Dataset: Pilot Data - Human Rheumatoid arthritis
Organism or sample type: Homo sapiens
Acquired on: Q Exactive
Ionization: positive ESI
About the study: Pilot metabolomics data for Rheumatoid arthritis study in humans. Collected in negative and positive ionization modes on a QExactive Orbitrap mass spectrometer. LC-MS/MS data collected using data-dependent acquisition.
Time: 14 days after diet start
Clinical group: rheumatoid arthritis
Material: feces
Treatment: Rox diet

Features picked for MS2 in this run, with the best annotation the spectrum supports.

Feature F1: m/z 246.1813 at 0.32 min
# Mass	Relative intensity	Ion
58.0656	82	C3H8N+
70.0654	36	C4H8N+
72.0811	224	C4H10N+
75.0920	15	C3H11N2+
84.0445	14
84.0809	258	C5H10N+
86.0964	23	C5H12N+
97.0285	15	C5H5O2+
100.0392	21	C4H6NO2+
100.0757	32	C5H10NO+
101.1073	15	C5H13N2+
112.1122	161	C7H14N+
129.1022	107	C6H13N2O+
129.1386	103	C7H17N2+
130.0497	18	C5H8NO3+
130.0863	55	C6H12NO2+
130.1228	76	C7H16NO+
132.0768	72	C4H10N3O2+
140.0709	15
140.0818	16
146.1653	102	C7H20N3+
147.0764	25	C5H11N2O3+ (loss of C6H13N)
147.1129	108	C6H15N2O2+ (loss of C5H9NO)
154.0864	89	C8H12NO2+ (loss of C3H12N2O)
158.0811	84	C7H12NO3+ (loss of C4H12N2)
171.1487	35	C9H19N2O+ (loss of C2H5NO2)
172.0968	147	C8H14NO3+ (loss of C3H10N2)
175.1074	17	C7H15N2O3+ (loss of C4H9N)
186.0872	61
189.1237	40	C8H17N2O3+ (loss of C3H7N)
200.1284	18	C10H18NO3+ (loss of CH6N2)
211.1441	17	C11H19N2O2+ (loss of H2O + NH3)
228.0990	16
228.1708	19	C11H22N3O2+ (loss of H2O)
229.1548	350	C11H21N2O3+ (loss of NH3)
246.1814	999	C11H24N3O3+ (precursor)
Interpretation: Ion C11H24N3O3+, likely [M+H]+ of C11H23N3O3; structure open.
Possible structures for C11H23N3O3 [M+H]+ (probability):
- N8-succinylspermidine, NCCCNCCCCNC(=O)CCC(=O)O 0.45
- not listed 0.55

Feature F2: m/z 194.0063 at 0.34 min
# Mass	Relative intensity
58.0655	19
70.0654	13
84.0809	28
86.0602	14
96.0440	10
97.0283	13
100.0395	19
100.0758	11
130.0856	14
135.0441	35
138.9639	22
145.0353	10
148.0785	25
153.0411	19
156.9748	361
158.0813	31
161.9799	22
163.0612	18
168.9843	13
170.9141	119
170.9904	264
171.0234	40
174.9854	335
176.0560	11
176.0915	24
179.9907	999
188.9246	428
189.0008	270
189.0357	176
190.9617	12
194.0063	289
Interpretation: Not annotated.

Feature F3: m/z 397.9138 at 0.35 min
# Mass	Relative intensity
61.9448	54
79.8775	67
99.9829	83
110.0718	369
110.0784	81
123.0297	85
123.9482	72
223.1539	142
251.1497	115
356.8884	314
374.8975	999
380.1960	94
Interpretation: Not annotated.
